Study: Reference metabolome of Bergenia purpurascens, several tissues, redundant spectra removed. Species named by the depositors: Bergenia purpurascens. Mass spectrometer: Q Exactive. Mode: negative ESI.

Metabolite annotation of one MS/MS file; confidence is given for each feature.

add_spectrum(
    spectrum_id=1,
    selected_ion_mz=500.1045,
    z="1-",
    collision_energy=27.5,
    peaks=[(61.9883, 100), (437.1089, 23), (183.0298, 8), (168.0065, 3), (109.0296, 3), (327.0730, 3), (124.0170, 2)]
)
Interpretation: The ion is best explained as C20H22NO14-.
Fragment ions: 183.0298 C8H7O5-

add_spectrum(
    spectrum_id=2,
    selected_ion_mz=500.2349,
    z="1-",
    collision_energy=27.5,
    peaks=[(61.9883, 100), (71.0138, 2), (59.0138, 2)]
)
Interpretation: Precursor ion composition C20H38NO13-; no structure assigned.

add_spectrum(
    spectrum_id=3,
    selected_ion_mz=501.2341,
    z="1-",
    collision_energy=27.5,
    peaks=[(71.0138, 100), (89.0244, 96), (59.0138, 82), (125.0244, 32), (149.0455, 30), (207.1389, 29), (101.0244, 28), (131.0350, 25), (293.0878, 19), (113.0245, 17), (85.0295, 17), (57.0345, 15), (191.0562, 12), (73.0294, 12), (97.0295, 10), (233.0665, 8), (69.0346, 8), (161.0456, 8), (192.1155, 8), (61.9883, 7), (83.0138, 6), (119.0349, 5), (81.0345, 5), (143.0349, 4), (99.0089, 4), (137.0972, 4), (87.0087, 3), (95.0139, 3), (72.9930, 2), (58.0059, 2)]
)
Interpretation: Likely formula C24H38O11 ([M-H]-, ion C24H37O11-). (p = 0.97).
Structure candidates for C24H38O11 [M-H]-, most likely first: 3-Oxo-alpha-ionol 9-[apiosyl-(1->6)-glucoside], CC1=CC(=O)CC(C)(C)C1C=CC(C)OC1OC(COC2OCC(O)(CO)C2O)C(O)C(O)C1O: 0.09 | CC(=O)C=CC1=C(C)CC(OC2OC(COC3OCC(O)(CO)C3O)C(O)C(O)C2O)CC1(C)C: 0.09 | something else: 0.82
Fragment ions: 57.0345 C3H5O- | 59.0138 C2H3O2- | 69.0346 C4H5O- | 71.0138 C3H3O2- | 73.0294 C3H5O2- | 81.0345 C5H5O- | 83.0138 C4H3O2- | 85.0295 C4H5O2- | 89.0244 C3H5O3- | 97.0295 C5H5O2- | 99.0089 C4H3O3- | 101.0244 C4H5O3- | 113.0245 C5H5O3- | 119.0349 C4H7O4- | 125.0244 C6H5O3- | 131.0350 C5H7O4- | 143.0349 C6H7O4- | 149.0455 C5H9O5- | 161.0456 C6H9O5- | 191.0562 C7H11O6- | 207.1389 C13H19O2- | 233.0665 C9H13O7- | 293.0878 C11H17O9-

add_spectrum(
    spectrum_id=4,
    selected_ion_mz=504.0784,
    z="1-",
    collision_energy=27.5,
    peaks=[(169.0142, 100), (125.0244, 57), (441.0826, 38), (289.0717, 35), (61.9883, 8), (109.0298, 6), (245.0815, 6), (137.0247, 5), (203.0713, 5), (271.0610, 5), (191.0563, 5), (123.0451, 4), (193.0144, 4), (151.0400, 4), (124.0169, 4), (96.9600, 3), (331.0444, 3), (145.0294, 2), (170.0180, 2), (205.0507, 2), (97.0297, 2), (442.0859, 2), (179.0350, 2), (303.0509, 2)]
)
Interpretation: Likely formula C22H19NO13 ([M-H]-, ion C22H18NO13-). (p = 0.93).
Fragment ions: 109.0298 C6H5O2- | 123.0451 C7H7O2- | 125.0244 C6H5O3- | 137.0247 C7H5O3- | 169.0142 C7H5O5- | 203.0713 C12H11O3- | 245.0815 C14H13O4- | 271.0610 C15H11O5- | 289.0717 C15H13O6-

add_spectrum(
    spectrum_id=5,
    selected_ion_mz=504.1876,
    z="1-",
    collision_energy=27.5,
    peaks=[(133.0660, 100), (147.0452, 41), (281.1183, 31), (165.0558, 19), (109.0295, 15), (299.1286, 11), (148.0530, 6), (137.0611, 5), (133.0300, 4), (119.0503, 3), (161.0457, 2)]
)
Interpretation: Best ion formula, uncertain: C25H30NO10-. (p = 0.55).
Fragment ions: 109.0295 C6H5O2- | 133.0660 C9H9O- | 137.0611 C8H9O2- | 147.0452 C9H7O2- | 165.0558 C9H9O3- | 281.1183 C18H17O3- | 299.1286 C18H19O4-

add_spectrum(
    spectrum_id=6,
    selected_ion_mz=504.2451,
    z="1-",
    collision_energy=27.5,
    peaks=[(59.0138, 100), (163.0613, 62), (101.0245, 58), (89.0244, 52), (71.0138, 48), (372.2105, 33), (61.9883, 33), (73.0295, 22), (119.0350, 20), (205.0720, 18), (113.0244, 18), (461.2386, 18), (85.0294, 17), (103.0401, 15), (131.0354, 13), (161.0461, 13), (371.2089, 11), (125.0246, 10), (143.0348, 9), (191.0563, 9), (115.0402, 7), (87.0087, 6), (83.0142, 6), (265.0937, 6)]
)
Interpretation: Best ion formula, uncertain: C23H38NO11-. (p = 0.87).
Fragment ions: 59.0138 C2H3O2- | 71.0138 C3H3O2- | 73.0295 C3H5O2- | 83.0142 C4H3O2- | 85.0294 C4H5O2- | 87.0087 C3H3O3- | 89.0244 C3H5O3- | 101.0245 C4H5O3- | 103.0401 C4H7O3- | 113.0244 C5H5O3- | 115.0402 C5H7O3- | 119.0350 C4H7O4- | 125.0246 C6H5O3- | 131.0354 C5H7O4- | 143.0348 C6H7O4- | 161.0461 C6H9O5- | 163.0613 C6H11O5- | 191.0563 C7H11O6- | 205.0720 C8H13O6- | 265.0937 C10H17O8- | 371.2089 C19H31O7- | 461.2386 C22H37O10-

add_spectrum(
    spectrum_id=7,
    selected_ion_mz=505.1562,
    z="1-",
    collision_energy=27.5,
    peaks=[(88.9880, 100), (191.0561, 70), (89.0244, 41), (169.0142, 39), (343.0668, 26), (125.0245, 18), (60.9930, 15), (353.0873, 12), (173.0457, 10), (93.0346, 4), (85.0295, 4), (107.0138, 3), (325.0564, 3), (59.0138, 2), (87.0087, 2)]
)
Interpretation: Ion formula C21H29O14-; adduct and structure open. (p = 0.90).
Fragment ions: 60.9930 CHO3- | 88.9880 C2HO4- | 89.0244 C3H5O3- | 93.0346 C6H5O- | 125.0245 C6H5O3- | 169.0142 C7H5O5- | 173.0457 C7H9O5- | 191.0561 C7H11O6- | 343.0668 C14H15O10- | 353.0873 C16H17O9-

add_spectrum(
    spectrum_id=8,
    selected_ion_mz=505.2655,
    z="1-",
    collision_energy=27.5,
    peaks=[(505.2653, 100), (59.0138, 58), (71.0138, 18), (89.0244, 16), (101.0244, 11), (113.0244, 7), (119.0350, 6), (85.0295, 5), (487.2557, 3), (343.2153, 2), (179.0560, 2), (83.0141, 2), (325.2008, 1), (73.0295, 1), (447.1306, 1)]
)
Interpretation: Likely formula C24H42O11 ([M-H]-, ion C24H41O11-). (p = 0.89).
Fragment ions: 59.0138 C2H3O2- | 71.0138 C3H3O2- | 85.0295 C4H5O2- | 89.0244 C3H5O3- | 101.0244 C4H5O3- | 113.0244 C5H5O3- | 119.0350 C4H7O4- | 487.2557 C24H39O10- | 505.2653 precursor

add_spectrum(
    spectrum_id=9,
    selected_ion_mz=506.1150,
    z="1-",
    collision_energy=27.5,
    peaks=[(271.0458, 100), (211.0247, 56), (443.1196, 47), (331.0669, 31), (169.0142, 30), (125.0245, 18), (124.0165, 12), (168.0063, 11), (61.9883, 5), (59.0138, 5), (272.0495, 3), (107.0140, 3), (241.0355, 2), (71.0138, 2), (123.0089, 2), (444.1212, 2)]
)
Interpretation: Formula only (level 4): C19H25NO15, [M-H]-.
Fragment ions: 59.0138 C2H3O2- | 124.0165 C6H4O3-• | 125.0245 C6H5O3- | 168.0063 C7H4O5-• | 169.0142 C7H5O5- | 211.0247 C9H7O6- | 271.0458 C11H11O8- | 331.0669 C13H15O10-

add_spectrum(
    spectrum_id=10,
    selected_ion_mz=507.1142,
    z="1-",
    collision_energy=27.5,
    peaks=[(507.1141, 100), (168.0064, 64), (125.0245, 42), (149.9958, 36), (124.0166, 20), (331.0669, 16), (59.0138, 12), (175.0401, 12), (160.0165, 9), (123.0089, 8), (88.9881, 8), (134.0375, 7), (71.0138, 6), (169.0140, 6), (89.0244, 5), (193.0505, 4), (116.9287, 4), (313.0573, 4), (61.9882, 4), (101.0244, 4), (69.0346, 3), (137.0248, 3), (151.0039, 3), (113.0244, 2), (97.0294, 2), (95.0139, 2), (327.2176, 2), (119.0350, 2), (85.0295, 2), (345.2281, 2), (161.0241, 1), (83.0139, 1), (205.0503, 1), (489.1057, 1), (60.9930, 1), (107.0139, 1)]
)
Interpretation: Likely formula C23H24O13 ([M-H]-, ion C23H23O13-). (p = 0.99).
Fragment ions: 59.0138 C2H3O2- | 69.0346 C4H5O- | 71.0138 C3H3O2- | 88.9881 C2HO4- | 89.0244 C3H5O3- | 101.0244 C4H5O3- | 124.0166 C6H4O3-• | 125.0245 C6H5O3- | 134.0375 C8H6O2-• | 137.0248 C7H5O3- | 168.0064 C7H4O5-• | 169.0140 C7H5O5- | 175.0401 C10H7O3- | 193.0505 C10H9O4- | 313.0573 C13H13O9- | 331.0669 C13H15O10- | 507.1141 precursor

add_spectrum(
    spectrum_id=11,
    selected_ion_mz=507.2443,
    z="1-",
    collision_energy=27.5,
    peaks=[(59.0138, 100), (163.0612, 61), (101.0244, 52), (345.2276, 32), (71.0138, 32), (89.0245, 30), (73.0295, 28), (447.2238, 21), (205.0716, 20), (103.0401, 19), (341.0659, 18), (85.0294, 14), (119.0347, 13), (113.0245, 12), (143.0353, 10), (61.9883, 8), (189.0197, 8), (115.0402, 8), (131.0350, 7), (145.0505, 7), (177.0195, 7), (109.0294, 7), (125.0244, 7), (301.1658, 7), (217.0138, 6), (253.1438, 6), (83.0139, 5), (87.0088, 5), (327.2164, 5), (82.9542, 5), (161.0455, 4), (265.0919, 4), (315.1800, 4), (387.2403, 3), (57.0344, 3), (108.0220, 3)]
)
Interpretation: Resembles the [M+HCOO]- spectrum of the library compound (CC(C)=CCCC(C)=CCOC1OC(COC2OCC(O)(CO)C2O)C(O)C(O)C1O, m/z 493.2291); the precursor differs by +CH2. Formula C22H38O10, [M+HCOO]-. The scaffold is a hypothesis.
Fragment ions: 57.0344 C3H5O- | 59.0138 C2H3O2- | 71.0138 C3H3O2- | 73.0295 C3H5O2- | 83.0139 C4H3O2- | 85.0294 C4H5O2- | 87.0088 C3H3O3- | 89.0245 C3H5O3- | 101.0244 C4H5O3- | 103.0401 C4H7O3- | 109.0294 C6H5O2- | 113.0245 C5H5O3- | 115.0402 C5H7O3- | 119.0347 C4H7O4- | 125.0244 C6H5O3- | 131.0350 C5H7O4- | 143.0353 C6H7O4- | 145.0505 C6H9O4- | 161.0455 C6H9O5- | 163.0612 C6H11O5- | 205.0716 C8H13O6- | 447.2238 C21H35O10-

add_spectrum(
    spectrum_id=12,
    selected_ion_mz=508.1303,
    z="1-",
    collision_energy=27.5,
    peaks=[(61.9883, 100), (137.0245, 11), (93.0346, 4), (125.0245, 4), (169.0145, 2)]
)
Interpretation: Precursor ion composition C19H26NO15-; no structure assigned.
Fragment ions: 93.0346 C6H5O- | 125.0245 C6H5O3- | 137.0245 C7H5O3-

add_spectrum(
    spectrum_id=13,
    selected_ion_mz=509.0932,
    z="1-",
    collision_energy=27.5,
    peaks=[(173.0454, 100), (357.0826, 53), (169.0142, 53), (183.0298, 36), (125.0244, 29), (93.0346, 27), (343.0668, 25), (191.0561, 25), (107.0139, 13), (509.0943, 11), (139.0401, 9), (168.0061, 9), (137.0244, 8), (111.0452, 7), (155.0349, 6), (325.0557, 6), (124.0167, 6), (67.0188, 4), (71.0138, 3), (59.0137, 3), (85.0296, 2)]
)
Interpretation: Likely formula C22H22O14 ([M-H]-, ion C22H21O14-). Class: Organooxygen compounds. (p = 1.00).
Structure candidates for C22H22O14 [M-H]-, most likely first: COc1cc(C(=O)OC2CC(O)(C(=O)O)CC(O)C2OC(=O)c2cc(O)c(O)c(O)c2)cc(O)c1O (in silico): 0.09 | COc1cc(C(=O)OC2C(O)CC(O)(C(=O)O)CC2OC(=O)c2cc(O)c(O)c(O)c2)cc(O)c1O (in silico): 0.06 | COc1cc(C(=O)OC2C(O)CC(OC(=O)c3cc(O)c(O)c(O)c3)(C(=O)O)CC2O)cc(O)c1O (in silico): 0.03 | something else: 0.82
Fragment ions: 67.0188 C4H3O- | 93.0346 C6H5O- | 111.0452 C6H7O2- | 125.0244 C6H5O3- | 137.0244 C7H5O3- | 139.0401 C7H7O3- | 155.0349 C7H7O4- | 169.0142 C7H5O5- | 173.0454 C7H9O5- | 183.0298 C8H7O5- | 191.0561 C7H11O6- | 325.0557 C14H13O9- | 343.0668 C14H15O10- | 357.0826 C15H17O10- | 509.0943 precursor

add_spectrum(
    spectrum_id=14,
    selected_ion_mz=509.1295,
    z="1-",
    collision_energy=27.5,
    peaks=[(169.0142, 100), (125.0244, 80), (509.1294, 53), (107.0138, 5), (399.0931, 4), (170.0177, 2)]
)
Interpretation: Likely formula C23H26O13 ([M-H]-, ion C23H25O13-). (p = 0.96).
Fragment ions: 125.0244 C6H5O3- | 169.0142 C7H5O5- | 399.0931 C17H19O11- | 509.1294 precursor

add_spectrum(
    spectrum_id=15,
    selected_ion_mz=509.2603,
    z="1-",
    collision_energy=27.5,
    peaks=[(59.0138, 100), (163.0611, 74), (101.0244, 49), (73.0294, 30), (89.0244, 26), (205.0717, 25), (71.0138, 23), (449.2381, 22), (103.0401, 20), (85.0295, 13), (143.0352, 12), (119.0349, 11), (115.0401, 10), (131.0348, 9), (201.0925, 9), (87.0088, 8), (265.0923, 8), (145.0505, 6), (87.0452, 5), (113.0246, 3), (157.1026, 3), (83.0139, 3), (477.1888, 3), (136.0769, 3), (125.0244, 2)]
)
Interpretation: Ion formula C23H41O12-; adduct and structure open. Class: Fatty Acyls. (p = 1.00).
Fragment ions: 59.0138 C2H3O2- | 71.0138 C3H3O2- | 73.0294 C3H5O2- | 85.0295 C4H5O2- | 87.0088 C3H3O3- | 87.0452 C4H7O2- | 89.0244 C3H5O3- | 101.0244 C4H5O3- | 103.0401 C4H7O3- | 115.0401 C5H7O3- | 119.0349 C4H7O4- | 131.0348 C5H7O4- | 143.0352 C6H7O4- | 145.0505 C6H9O4- | 163.0611 C6H11O5- | 201.0925 C13H13O2- | 205.0717 C8H13O6- | 265.0923 C10H17O8- | 449.2381 C21H37O10-

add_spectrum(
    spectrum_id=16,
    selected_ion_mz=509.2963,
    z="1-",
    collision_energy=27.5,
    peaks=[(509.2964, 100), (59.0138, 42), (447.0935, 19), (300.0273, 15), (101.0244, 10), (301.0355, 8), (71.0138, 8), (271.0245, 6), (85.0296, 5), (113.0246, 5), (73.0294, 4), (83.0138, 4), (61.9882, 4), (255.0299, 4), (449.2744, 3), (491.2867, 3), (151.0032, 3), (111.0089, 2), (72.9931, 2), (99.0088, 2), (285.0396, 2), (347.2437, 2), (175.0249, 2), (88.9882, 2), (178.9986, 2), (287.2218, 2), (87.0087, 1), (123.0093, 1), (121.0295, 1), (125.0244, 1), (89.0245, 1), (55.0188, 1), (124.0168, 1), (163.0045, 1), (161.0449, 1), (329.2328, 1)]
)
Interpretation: Likely formula C24H46O11 ([M-H]-, ion C24H45O11-). (p = 0.95).
Fragment ions: 59.0138 C2H3O2- | 71.0138 C3H3O2- | 72.9931 C2HO3- | 73.0294 C3H5O2- | 83.0138 C4H3O2- | 85.0296 C4H5O2- | 88.9882 C2HO4- | 99.0088 C4H3O3- | 101.0244 C4H5O3- | 111.0089 C5H3O3- | 113.0246 C5H5O3- | 175.0249 C6H7O6- | 287.2218 C16H31O4- | 347.2437 C18H35O6- | 449.2744 C22H41O9- | 491.2867 C24H43O10- | 509.2964 precursor

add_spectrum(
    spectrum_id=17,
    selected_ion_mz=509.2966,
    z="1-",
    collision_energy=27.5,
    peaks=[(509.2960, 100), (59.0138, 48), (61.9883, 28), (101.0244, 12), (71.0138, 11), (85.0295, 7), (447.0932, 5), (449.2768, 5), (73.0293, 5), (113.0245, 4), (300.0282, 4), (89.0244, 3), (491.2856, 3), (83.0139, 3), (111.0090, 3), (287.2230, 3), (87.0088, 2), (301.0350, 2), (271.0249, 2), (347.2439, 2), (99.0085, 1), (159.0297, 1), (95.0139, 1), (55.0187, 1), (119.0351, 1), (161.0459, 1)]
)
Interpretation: Ion formula C24H45O11-; adduct and structure open. (p = 1.00).
Fragment ions: 59.0138 C2H3O2- | 71.0138 C3H3O2- | 73.0293 C3H5O2- | 83.0139 C4H3O2- | 85.0295 C4H5O2- | 87.0088 C3H3O3- | 89.0244 C3H5O3- | 101.0244 C4H5O3- | 111.0090 C5H3O3- | 113.0245 C5H5O3- | 287.2230 C16H31O4- | 449.2768 C22H41O9- | 491.2856 C24H43O10- | 509.2960 precursor

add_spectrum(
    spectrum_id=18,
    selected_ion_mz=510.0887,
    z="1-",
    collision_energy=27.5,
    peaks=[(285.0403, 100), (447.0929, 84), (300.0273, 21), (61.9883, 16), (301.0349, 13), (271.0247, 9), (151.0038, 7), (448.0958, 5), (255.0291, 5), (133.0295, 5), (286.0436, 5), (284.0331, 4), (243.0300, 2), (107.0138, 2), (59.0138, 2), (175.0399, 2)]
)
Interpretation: Precursor ion composition C21H20NO14-; no structure assigned.
Fragment ions: 133.0295 C8H5O2- | 285.0403 C15H9O6- | 300.0273 C15H8O7-• | 301.0349 C15H9O7-
